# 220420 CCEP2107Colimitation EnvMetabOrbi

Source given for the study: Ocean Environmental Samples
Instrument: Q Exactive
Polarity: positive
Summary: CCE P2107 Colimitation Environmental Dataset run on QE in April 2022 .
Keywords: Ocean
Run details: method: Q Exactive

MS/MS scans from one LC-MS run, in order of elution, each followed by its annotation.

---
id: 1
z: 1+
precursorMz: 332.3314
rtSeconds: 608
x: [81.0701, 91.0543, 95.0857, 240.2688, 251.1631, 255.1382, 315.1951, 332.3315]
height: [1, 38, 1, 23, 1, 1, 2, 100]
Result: [M]+ of C23H42N: Benzyl-dimethyl-tetradecylammonium, CCCCCCCCCCCCCC[N+](C)(C)Cc1ccccc1, or an isomer much like it. Likely class: Benzene and substituted derivatives. Confidence 0.94.
Annotated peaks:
91.0543: C7H7+
240.2688: C16H34N+ loss of C7H8
332.3315: C23H42N+ precursor
Ranked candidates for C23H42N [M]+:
0.94 Benzyl-dimethyl-tetradecylammonium, CCCCCCCCCCCCCC[N+](C)(C)Cc1ccccc1
0.06 none of these

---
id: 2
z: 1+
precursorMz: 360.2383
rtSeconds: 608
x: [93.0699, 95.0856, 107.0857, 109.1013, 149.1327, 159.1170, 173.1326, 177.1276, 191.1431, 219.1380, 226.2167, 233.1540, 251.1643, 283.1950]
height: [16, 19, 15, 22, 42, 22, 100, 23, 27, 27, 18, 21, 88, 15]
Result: Likely formula C18H30O6 ([M+NH4]+, ion C18H34NO6+). Confidence 0.98.
Annotated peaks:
93.0699: C7H9+
95.0856: C7H11+
107.0857: C8H11+
109.1013: C8H13+
149.1327: C11H17+
159.1170: C12H15+
173.1326: C13H17+
177.1276: C12H17O+
191.1431: C13H19O+
226.2167: C14H28NO+
233.1540: C15H21O2+
251.1643: C15H23O3+

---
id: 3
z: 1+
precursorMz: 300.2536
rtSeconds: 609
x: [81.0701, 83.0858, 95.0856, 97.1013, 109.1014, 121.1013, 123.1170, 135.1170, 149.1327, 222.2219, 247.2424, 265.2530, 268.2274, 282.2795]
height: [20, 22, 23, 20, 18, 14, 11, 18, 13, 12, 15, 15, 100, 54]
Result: The ion is C17H34NO3+. Confidence 1.00.
Annotated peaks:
81.0701: C6H9+
83.0858: C6H11+
95.0856: C7H11+
97.1013: C7H13+
109.1014: C8H13+
121.1013: C9H13+
123.1170: C9H15+
135.1170: C10H15+
149.1327: C11H17+
222.2219: C15H28N+ loss of C2H6O3
268.2274: C16H30NO2+ loss of CH4O

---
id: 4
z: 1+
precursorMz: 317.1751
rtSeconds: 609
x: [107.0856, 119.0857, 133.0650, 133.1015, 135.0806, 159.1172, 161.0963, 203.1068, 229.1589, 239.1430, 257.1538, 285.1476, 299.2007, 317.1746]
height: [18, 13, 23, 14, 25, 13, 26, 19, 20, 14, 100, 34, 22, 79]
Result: The ion is C19H25O4+. Confidence 1.00.
Annotated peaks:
107.0856: C8H11+
119.0857: C9H11+
133.0650: C9H9O+
133.1015: C10H13+
135.0806: C9H11O+
159.1172: C12H15+
161.0963: C11H13O+
203.1068: C13H15O2+
229.1589: C16H21O+ loss of C3H4O3
239.1430: C17H19O+ loss of C2H6O3
257.1538: C17H21O2+ loss of C2H4O2
317.1746: C19H25O4+ precursor

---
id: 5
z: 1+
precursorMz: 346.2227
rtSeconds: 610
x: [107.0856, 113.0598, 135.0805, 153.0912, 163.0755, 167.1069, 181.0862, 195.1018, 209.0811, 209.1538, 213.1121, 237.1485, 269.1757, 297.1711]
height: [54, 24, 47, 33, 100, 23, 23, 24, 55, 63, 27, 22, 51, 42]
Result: Likely formula C17H28O6 ([M+NH4]+, ion C17H32NO6+). Confidence 0.99.
Annotated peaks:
107.0856: C8H11+
113.0598: C6H9O2+
135.0805: C9H11O+
153.0912: C9H13O2+
163.0755: C10H11O2+
167.1069: C10H15O2+
181.0862: C10H13O3+
209.1538: C13H21O2+
213.1121: C11H17O4+
237.1485: C14H21O3+
269.1757: C15H25O4+ loss of C2H7NO2

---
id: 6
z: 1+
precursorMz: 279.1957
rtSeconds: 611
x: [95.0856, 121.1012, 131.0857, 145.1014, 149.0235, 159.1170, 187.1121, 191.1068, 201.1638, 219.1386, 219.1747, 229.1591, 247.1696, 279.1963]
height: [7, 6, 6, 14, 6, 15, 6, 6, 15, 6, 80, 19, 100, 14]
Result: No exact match. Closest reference: Methyl jasmonate, CCC=CCC1C(=O)CCC1CC(=O)OC ([M+H]+ 225.1485), shifted by +54.0470 (+C4H6). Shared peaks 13, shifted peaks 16. So [M+H]+ of C17H26O3. The scaffold is a hypothesis.
Annotated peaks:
95.0856: C7H11+
121.1012: C9H13+
131.0857: C10H11+
145.1014: C11H13+
159.1170: C12H15+
191.1068: C12H15O2+ loss of C5H12O
201.1638: C15H21+ loss of C2H6O3
219.1386: C14H19O2+ loss of C3H8O
219.1747: C15H23O+ loss of C2H4O2
229.1591: C16H21O+ loss of CH6O2
247.1696: C16H23O2+ loss of CH4O
279.1963: C17H27O3+ precursor

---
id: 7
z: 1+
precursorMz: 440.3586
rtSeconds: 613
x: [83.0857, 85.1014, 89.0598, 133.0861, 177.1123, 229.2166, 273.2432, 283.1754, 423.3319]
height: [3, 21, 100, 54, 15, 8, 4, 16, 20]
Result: Likely formula C22H46O7 ([M+NH4]+, ion C22H50NO7+). Likely class: Organooxygen compounds. Confidence 1.00.
Annotated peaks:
85.1014: C6H13+
89.0598: C4H9O2+
133.0861: C6H13O3+
177.1123: C8H17O4+
229.2166: C14H29O2+
283.1754: C12H27O7+
423.3319: C22H47O7+ loss of NH3
Ranked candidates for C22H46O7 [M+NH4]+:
0.44 CCCCCCCCCCOCCOCCOCCOCCOCCOCCO
0.05 CC(C)CCCCCCCOCCOCCOCCOCCOCCOCCO
0.51 none of these

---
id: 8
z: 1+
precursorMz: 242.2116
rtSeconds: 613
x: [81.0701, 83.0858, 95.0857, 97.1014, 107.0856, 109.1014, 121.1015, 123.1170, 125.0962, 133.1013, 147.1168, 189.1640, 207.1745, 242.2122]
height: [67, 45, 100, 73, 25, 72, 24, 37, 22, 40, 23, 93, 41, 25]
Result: The ion is C14H28NO2+. Confidence 1.00.
Annotated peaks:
81.0701: C6H9+
83.0858: C6H11+
95.0857: C7H11+
97.1014: C7H13+
107.0856: C8H11+
109.1014: C8H13+
121.1015: C9H13+
123.1170: C9H15+
125.0962: C8H13O+
133.1013: C10H13+
147.1168: C11H15+ loss of C3H13NO2
189.1640: C14H21+ loss of 2 H2O + NH3
207.1745: C14H23O+ loss of H2O + NH3
242.2122: C14H28NO2+ precursor

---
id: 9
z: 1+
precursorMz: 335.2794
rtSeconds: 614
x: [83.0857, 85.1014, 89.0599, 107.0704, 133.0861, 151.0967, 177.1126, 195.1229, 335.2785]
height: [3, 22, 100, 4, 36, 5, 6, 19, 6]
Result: Likely formula C18H38O5 ([M+H]+, ion C18H39O5+). Likely class: Organooxygen compounds. Confidence 0.99.
Annotated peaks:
85.1014: C6H13+
107.0704: C4H11O3+
151.0967: C6H15O4+
195.1229: C8H19O5+
335.2785: C18H39O5+ precursor
Ranked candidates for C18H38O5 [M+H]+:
0.30 2-[2-[2-(2-decoxyethoxy)ethoxy]ethoxy]ethanol, CCCCCCCCCCOCCOCCOCCOCCO
0.07 2-[2-[2-[2-(3-methylnonoxy)ethoxy]ethoxy]ethoxy]ethanol, CCCCCCC(C)CCOCCOCCOCCOCCO
0.06 2-[2-[2-[2-(8-methylnonoxy)ethoxy]ethoxy]ethoxy]ethanol, CC(C)CCCCCCCOCCOCCOCCOCCO
0.03 2-[2-[2-[2-(7-methylnonoxy)ethoxy]ethoxy]ethoxy]ethanol, CCC(C)CCCCCCOCCOCCOCCOCCO
0.54 none of these

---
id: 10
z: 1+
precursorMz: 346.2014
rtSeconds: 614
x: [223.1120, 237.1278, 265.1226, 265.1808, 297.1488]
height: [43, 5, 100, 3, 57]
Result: Tentative composition C20H28NO4+. Confidence 0.90.
Annotated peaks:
237.1278: C17H17O+
265.1226: C18H17O2+ loss of C2H11NO2
297.1488: C19H21O3+ loss of CH7NO

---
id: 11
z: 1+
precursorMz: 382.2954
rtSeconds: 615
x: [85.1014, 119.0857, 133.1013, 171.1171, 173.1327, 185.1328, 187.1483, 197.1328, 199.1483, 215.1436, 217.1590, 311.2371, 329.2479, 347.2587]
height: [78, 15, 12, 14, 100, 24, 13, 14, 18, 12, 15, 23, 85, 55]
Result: The ion is C22H40NO4+. Confidence 0.99.
Annotated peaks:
85.1014: C6H13+
119.0857: C9H11+
133.1013: C10H13+
171.1171: C13H15+
173.1327: C13H17+
185.1328: C14H17+
187.1483: C14H19+
197.1328: C15H17+
199.1483: C15H19+
311.2371: C22H31O+ loss of H9NO3
329.2479: C22H33O2+ loss of 2 H2O + NH3
347.2587: C22H35O3+ loss of H2O + NH3

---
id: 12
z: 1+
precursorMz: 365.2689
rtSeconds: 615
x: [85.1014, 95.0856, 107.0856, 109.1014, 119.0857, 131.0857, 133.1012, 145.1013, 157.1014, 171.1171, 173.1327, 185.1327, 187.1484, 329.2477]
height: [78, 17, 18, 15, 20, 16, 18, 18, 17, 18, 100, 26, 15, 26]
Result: The ion is C22H37O4+. Confidence 1.00.
Annotated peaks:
85.1014: C6H13+
95.0856: C7H11+
107.0856: C8H11+
109.1014: C8H13+
119.0857: C9H11+
131.0857: C10H11+
133.1012: C10H13+
145.1013: C11H13+
157.1014: C12H13+
171.1171: C13H15+
173.1327: C13H17+
185.1327: C14H17+
187.1484: C14H19+
329.2477: C22H33O2+ loss of 2 H2O

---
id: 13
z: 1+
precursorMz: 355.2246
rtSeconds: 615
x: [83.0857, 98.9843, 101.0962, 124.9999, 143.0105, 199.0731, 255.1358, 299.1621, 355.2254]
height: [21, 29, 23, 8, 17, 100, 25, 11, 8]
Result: Likely formula C16H35O6P ([M+H]+, ion C16H36O6P+). Likely class: Organic phosphoric acids and derivatives. Confidence 0.99.
Annotated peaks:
83.0857: C6H11+
98.9843: H4O4P+
101.0962: C6H13O+
124.9999: C2H6O4P+
143.0105: C2H8O5P+
199.0731: C6H16O5P+
255.1358: C10H24O5P+
299.1621: C12H28O6P+ loss of C4H8
355.2254: C16H36O6P+ precursor
Ranked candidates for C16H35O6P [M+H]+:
0.22 CCCCOCCOP(=O)(OCCCC)OCCOCCCC (in silico)
0.78 none of these

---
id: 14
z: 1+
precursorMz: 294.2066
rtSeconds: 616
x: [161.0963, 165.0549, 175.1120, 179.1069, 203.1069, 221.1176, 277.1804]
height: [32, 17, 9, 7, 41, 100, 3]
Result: The ion is C17H28NO3+. Confidence 1.00.
Annotated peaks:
161.0963: C11H13O+
165.0549: C9H9O3+
175.1120: C12H15O+
179.1069: C11H15O2+
221.1176: C13H17O3+ loss of C4H11N

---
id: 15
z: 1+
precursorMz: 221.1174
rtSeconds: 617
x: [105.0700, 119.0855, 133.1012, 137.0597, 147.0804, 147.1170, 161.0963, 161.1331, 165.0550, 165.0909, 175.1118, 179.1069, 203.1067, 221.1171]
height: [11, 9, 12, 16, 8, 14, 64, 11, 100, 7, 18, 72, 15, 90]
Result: The ion is C13H17O3+. Confidence 1.00. Co-elutes with 14, which gives this ion as a fragment: possibly formed in the source.
Annotated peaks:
105.0700: C8H9+
119.0855: C9H11+
133.1012: C10H13+ loss of C3H4O3
137.0597: C8H9O2+ loss of C5H8O
147.0804: C10H11O+ loss of C3H6O2
147.1170: C11H15+ loss of C2H2O3
161.0963: C11H13O+ loss of C2H4O2
165.0550: C9H9O3+ loss of C4H8
165.0909: C10H13O2+ loss of C3H4O
175.1118: C12H15O+ loss of CH2O2
179.1069: C11H15O2+ loss of C2H2O
203.1067: C13H15O2+ loss of H2O
221.1171: C13H17O3+ precursor

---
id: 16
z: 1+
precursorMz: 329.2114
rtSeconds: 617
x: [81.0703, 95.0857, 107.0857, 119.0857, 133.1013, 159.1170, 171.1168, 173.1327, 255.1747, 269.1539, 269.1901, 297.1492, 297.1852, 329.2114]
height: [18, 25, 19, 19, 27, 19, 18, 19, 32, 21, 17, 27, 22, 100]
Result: The ion is C21H29O3+. Confidence 1.00.
Annotated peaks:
81.0703: C6H9+
95.0857: C7H11+
107.0857: C8H11+
119.0857: C9H11+
133.1013: C10H13+
159.1170: C12H15+
171.1168: C13H15+
173.1327: C13H17+
255.1747: C18H23O+ loss of C3H6O2
269.1539: C18H21O2+ loss of C3H8O
269.1901: C19H25O+ loss of C2H4O2
297.1852: C20H25O2+ loss of CH4O
329.2114: C21H29O3+ precursor

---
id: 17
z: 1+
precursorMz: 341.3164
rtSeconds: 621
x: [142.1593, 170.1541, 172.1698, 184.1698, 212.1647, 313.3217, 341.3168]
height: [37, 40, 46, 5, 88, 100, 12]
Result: Likely formula C20H40N2O2 ([M+H]+, ion C20H41N2O2+). Confidence 0.99.
Annotated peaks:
142.1593: C9H20N+
170.1541: C10H20NO+
172.1698: C10H22NO+
184.1698: C11H22NO+
212.1647: C12H22NO2+
313.3217: C19H41N2O+ loss of CO
341.3168: C20H41N2O2+ precursor

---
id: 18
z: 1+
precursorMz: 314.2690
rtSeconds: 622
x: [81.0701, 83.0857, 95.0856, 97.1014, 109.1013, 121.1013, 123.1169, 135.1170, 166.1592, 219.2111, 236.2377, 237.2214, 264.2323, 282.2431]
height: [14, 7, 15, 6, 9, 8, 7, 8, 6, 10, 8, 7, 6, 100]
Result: Likely formula C18H35NO3 ([M+H]+, ion C18H36NO3+). Confidence 0.90.
Annotated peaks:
81.0701: C6H9+
83.0857: C6H11+
95.0856: C7H11+
97.1014: C7H13+
109.1013: C8H13+
121.1013: C9H13+
123.1169: C9H15+
135.1170: C10H15+
166.1592: C11H20N+
219.2111: C16H27+ loss of C2H9NO3
236.2377: C16H30N+ loss of C2H6O3
237.2214: C16H29O+ loss of C2H7NO2
264.2323: C17H30NO+ loss of CH6O2
282.2431: C17H32NO2+ loss of CH4O

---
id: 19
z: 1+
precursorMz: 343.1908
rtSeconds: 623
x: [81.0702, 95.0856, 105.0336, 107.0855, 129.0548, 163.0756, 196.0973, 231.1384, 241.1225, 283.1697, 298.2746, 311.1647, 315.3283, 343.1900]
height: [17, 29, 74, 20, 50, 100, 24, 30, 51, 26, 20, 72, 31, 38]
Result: The ion is C21H27O4+. Confidence 0.99.
Annotated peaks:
81.0702: C6H9+
95.0856: C7H11+
105.0336: C7H5O+
107.0855: C8H11+
129.0548: C6H9O3+
163.0756: C10H11O2+
231.1384: C15H19O2+
241.1225: C16H17O2+
283.1697: C19H23O2+ loss of C2H4O2
311.1647: C20H23O3+ loss of CH4O
343.1900: C21H27O4+ precursor

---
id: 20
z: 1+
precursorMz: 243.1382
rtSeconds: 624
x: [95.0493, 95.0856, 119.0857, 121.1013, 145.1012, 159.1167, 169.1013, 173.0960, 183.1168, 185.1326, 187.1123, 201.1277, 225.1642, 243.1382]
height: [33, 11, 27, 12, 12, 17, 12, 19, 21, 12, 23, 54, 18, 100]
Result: The ion is C16H19O2+. Confidence 1.00.
Annotated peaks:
95.0493: C6H7O+
95.0856: C7H11+
119.0857: C9H11+
121.1013: C9H13+
145.1012: C11H13+ loss of C5H6O2
159.1167: C12H15+ loss of C4H4O2
169.1013: C13H13+ loss of C3H6O2
173.0960: C12H13O+ loss of C4H6O
183.1168: C14H15+ loss of C2H4O2
185.1326: C14H17+ loss of C2H2O2
187.1123: C13H15O+ loss of C3H4O
201.1277: C14H17O+ loss of C2H2O
243.1382: C16H19O2+ precursor

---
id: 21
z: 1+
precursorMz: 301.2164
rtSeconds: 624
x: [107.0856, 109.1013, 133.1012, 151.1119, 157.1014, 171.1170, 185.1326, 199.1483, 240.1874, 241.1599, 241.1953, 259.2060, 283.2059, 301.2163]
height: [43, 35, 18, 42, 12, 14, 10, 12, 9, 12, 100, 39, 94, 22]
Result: The ion is C20H29O2+. Confidence 1.00.
Annotated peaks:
107.0856: C8H11+
109.1013: C8H13+
133.1012: C10H13+
151.1119: C10H15O+
157.1014: C12H13+
171.1170: C13H15+
185.1326: C14H17+
199.1483: C15H19+
241.1599: C17H21O+ loss of C3H8O
241.1953: C18H25+ loss of C2H4O2
259.2060: C18H27O+ loss of C2H2O
283.2059: C20H27O+ loss of H2O
301.2163: C20H29O2+ precursor

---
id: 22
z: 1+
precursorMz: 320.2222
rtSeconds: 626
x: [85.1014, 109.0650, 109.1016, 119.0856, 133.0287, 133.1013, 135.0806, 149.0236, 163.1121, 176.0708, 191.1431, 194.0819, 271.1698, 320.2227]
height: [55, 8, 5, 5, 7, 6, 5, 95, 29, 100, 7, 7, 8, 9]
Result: The ion is C19H30NO3+. Likely class: Benzene and substituted derivatives. Confidence 1.00.
Annotated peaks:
85.1014: C6H13+
109.0650: C7H9O+
109.1016: C8H13+
119.0856: C9H11+
133.0287: C8H5O2+
133.1013: C10H13+
135.0806: C9H11O+
149.0236: C8H5O3+
163.1121: C11H15O+
176.0708: C10H10NO2+
191.1431: C13H19O+
194.0819: C10H12NO3+
271.1698: C18H23O2+ loss of CH7NO
320.2227: C19H30NO3+ precursor

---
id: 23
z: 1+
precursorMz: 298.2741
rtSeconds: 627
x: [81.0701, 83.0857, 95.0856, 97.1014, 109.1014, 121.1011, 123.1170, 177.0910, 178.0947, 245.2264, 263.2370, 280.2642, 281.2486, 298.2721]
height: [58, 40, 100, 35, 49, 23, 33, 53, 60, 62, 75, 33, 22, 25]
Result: The ion is C18H36NO2+. Likely class: Fatty Acyls. Confidence 1.00.
Annotated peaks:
81.0701: C6H9+
83.0857: C6H11+
95.0856: C7H11+
97.1014: C7H13+
109.1014: C8H13+
121.1011: C9H13+
123.1170: C9H15+
245.2264: C18H29+ loss of 2 H2O + NH3
263.2370: C18H31O+ loss of H2O + NH3
280.2642: C18H34NO+ loss of H2O
281.2486: C18H33O2+ loss of NH3
298.2721: C18H36NO2+ precursor

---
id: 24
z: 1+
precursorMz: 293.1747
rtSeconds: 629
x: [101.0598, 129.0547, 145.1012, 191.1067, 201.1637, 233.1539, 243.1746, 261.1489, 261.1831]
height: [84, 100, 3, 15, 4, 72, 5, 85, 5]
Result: Likely formula C17H24O4 ([M+H]+, ion C17H25O4+). Confidence 0.99.
Annotated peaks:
101.0598: C5H9O2+
129.0547: C6H9O3+
191.1067: C12H15O2+
233.1539: C15H21O2+ loss of C2H4O2
261.1489: C16H21O3+ loss of CH4O
Ranked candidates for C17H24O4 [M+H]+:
0.11 COC(=O)CCCC(=O)c1cc(C(C)C)c(OC)cc1C
0.06 methyl 5-(4-ethoxy-2,3,6-trimethylphenyl)-5-oxopentanoate, CCOc1cc(C)c(C(=O)CCCC(=O)OC)c(C)c1C
0.83 none of these

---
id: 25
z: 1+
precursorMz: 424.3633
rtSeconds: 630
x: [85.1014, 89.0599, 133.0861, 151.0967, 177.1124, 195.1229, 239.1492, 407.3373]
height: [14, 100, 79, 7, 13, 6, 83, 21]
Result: [M+NH4]+ of C22H46O6: Laureth-5, CCCCCCCCCCCCOCCOCCOCCOCCOCCO, or an isomer much like it. Likely class: Organooxygen compounds. Confidence 0.94.
Annotated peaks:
85.1014: C6H13+
151.0967: C6H15O4+
195.1229: C8H19O5+
239.1492: C10H23O6+
407.3373: C22H47O6+ loss of NH3
Ranked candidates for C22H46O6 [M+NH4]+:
0.50 Laureth-5, CCCCCCCCCCCCOCCOCCOCCOCCOCCO
0.50 none of these

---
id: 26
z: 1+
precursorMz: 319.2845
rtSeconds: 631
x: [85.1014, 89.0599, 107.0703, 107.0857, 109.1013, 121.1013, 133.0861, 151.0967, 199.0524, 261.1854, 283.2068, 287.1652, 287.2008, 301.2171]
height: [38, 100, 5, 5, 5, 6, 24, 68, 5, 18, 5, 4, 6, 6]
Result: Tentative: Triethylene Glycol Monododecyl Ether (C18H38O4, [M+H]+), CCCCCCCCCCCCOCCOCCOCCO, or a close isomer. Chain, branch and double-bond positions are not determined.
Annotated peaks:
85.1014: C6H13+
107.0703: C4H11O3+
151.0967: C6H15O4+

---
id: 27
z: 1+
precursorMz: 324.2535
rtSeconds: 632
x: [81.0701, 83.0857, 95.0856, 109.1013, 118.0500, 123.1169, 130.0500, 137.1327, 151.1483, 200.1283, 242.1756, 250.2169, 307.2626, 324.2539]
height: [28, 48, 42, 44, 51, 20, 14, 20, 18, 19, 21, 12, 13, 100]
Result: The ion is C19H34NO3+. Confidence 1.00.
Annotated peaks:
81.0701: C6H9+
83.0857: C6H11+
95.0856: C7H11+
109.1013: C8H13+
118.0500: C4H8NO3+
123.1169: C9H15+
130.0500: C5H8NO3+
137.1327: C10H17+
151.1483: C11H19+
200.1283: C10H18NO3+
242.1756: C13H24NO3+ loss of C6H10
250.2169: C16H28NO+ loss of C3H6O2
324.2539: C19H34NO3+ precursor

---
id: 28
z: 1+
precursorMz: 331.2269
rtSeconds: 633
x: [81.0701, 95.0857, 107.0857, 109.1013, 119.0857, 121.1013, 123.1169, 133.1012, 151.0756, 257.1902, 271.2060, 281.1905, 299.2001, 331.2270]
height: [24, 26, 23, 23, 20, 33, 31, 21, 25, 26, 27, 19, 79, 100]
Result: The ion is C21H31O3+. Confidence 1.00.
Annotated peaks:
81.0701: C6H9+
95.0857: C7H11+
107.0857: C8H11+
109.1013: C8H13+
119.0857: C9H11+
121.1013: C9H13+
123.1169: C9H15+
133.1012: C10H13+
151.0756: C9H11O2+
257.1902: C18H25O+ loss of C3H6O2
271.2060: C19H27O+ loss of C2H4O2
281.1905: C20H25O+ loss of CH6O2
299.2001: C20H27O2+ loss of CH4O
331.2270: C21H31O3+ precursor

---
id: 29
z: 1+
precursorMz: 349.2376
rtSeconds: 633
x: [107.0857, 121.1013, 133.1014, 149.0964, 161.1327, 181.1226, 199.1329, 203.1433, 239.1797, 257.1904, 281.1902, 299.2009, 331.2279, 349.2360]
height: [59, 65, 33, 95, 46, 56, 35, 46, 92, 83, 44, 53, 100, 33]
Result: The ion is C21H33O4+. Confidence 1.00.
Annotated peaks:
107.0857: C8H11+
121.1013: C9H13+
133.1014: C10H13+
149.0964: C10H13O+
161.1327: C12H17+
181.1226: C11H17O2+
199.1329: C11H19O3+
203.1433: C14H19O+
239.1797: C18H23+
257.1904: C18H25O+ loss of C3H8O3
281.1902: C20H25O+ loss of CH8O3
299.2009: C20H27O2+ loss of CH6O2
331.2279: C21H31O3+ loss of H2O
349.2360: C21H33O4+ precursor

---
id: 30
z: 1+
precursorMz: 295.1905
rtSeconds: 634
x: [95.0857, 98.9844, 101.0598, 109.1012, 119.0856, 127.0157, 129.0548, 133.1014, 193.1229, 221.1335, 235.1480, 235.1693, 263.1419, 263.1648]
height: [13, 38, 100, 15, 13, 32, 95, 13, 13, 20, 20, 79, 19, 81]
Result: Likely formula C17H26O4 ([M+H]+, ion C17H27O4+). Confidence 0.93.
Annotated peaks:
95.0857: C7H11+
101.0598: C5H9O2+
109.1012: C8H13+
119.0856: C9H11+
129.0548: C6H9O3+
133.1014: C10H13+
193.1229: C12H17O2+
235.1693: C15H23O2+ loss of C2H4O2
263.1648: C16H23O3+ loss of CH4O

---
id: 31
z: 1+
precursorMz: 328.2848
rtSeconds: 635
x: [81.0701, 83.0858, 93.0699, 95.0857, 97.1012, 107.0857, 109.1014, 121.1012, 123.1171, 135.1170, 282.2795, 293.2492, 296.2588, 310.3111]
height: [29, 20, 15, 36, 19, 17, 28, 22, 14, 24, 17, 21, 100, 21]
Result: Likely formula C19H37NO3 ([M+H]+, ion C19H38NO3+). Confidence 0.74.
Annotated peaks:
81.0701: C6H9+
83.0858: C6H11+
93.0699: C7H9+
95.0857: C7H11+
97.1012: C7H13+
107.0857: C8H11+
109.1014: C8H13+
121.1012: C9H13+
123.1171: C9H15+
135.1170: C10H15+
282.2795: C18H36NO+ loss of CH2O2
296.2588: C18H34NO2+ loss of CH4O

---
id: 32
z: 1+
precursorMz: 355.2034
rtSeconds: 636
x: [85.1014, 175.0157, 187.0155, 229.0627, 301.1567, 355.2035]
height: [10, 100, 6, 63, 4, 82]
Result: Likely formula C19H31O4P ([M+H]+, ion C19H32O4P+). Likely class: Organic phosphoric acids and derivatives. Confidence 0.93.
Annotated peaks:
85.1014: C6H13+
175.0157: C6H8O4P+
187.0155: C7H8O4P+
229.0627: C10H14O4P+
301.1567: C15H26O4P+ loss of C4H6
355.2035: C19H32O4P+ precursor

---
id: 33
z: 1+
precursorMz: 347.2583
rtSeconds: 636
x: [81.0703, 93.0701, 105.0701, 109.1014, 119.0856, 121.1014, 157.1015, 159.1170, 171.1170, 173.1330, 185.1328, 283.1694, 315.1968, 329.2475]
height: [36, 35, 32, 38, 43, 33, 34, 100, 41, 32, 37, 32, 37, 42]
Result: The ion is C22H35O3+. Confidence 1.00.
Annotated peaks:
81.0703: C6H9+
93.0701: C7H9+
105.0701: C8H9+
109.1014: C8H13+
119.0856: C9H11+
121.1014: C9H13+
157.1015: C12H13+
159.1170: C12H15+
171.1170: C13H15+
173.1330: C13H17+
185.1328: C14H17+
329.2475: C22H33O2+ loss of H2O
